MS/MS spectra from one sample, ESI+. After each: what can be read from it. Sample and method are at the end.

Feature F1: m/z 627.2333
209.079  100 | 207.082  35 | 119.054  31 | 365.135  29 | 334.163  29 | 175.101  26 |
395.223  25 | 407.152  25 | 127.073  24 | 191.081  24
Formula C33H33F3N2O7 ([M+H]+), rings plus double bonds: 17. No structure assigned. It comes off at 3.9 min.
Peak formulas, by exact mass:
127.073 = C5H10F3+

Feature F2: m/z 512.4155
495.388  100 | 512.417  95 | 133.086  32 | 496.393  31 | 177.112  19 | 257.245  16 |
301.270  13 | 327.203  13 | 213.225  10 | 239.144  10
Ion C26H58NO8+, likely [M+NH4]+ of C26H54O8; structure open. It comes off at 6.8 min.
Peak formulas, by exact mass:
133.086 = C6H13O3+
177.112 = C8H17O4+
257.245 = C16H33O2+
327.203 = C14H31O8+
495.388 = C26H55O8+ (NH3 lost)
512.417 = precursor
Chance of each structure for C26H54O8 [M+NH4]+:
Dodecylheptaglycol, CCCCCCCCCCCCOCCOCCOCCOCCOCCOCCOCCO: 0.42
other: 0.58

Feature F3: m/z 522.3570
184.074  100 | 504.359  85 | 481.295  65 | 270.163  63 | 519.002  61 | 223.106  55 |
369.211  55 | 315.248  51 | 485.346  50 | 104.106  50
Level 3: LPC 18:1 | C26H52NO7P | [M+H]+. It comes off at 6.2 min.
Peak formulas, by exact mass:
104.106 = C5H14NO+

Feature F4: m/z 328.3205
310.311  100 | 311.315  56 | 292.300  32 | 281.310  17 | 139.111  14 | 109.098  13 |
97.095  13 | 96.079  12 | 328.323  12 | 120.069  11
Composition C20H42NO2+; not identified further. It comes off at 6.2 min.
Peak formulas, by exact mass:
96.079 = C6H10N+
139.111 = C9H15O+
292.300 = C20H38N+ (2 H2O lost)
310.311 = C20H40NO+ (H2O lost)
328.323 = precursor

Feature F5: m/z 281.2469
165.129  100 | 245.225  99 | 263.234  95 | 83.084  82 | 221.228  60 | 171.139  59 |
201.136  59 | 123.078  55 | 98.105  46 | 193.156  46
Composition C18H33O2+; not identified further. It comes off at 6.4 min.
Peak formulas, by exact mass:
83.084 = C6H11+
165.129 = C11H17O+
171.139 = C10H19O2+
221.228 = C16H29+ (C2H4O2 lost)
245.225 = C18H29+ (2 H2O lost)
263.234 = C18H31O+ (H2O lost)

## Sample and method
Organism or sample type: Homo sapiens
Instrument: maXis
Study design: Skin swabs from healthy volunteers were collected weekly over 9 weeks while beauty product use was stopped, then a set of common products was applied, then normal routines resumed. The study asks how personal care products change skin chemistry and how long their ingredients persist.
Sample: material: skin swab, Foot; clinical group: healthy; treatment: personal products resumed; time: week 9; method: C18 positive ESI, maXis Q-TOF
Project: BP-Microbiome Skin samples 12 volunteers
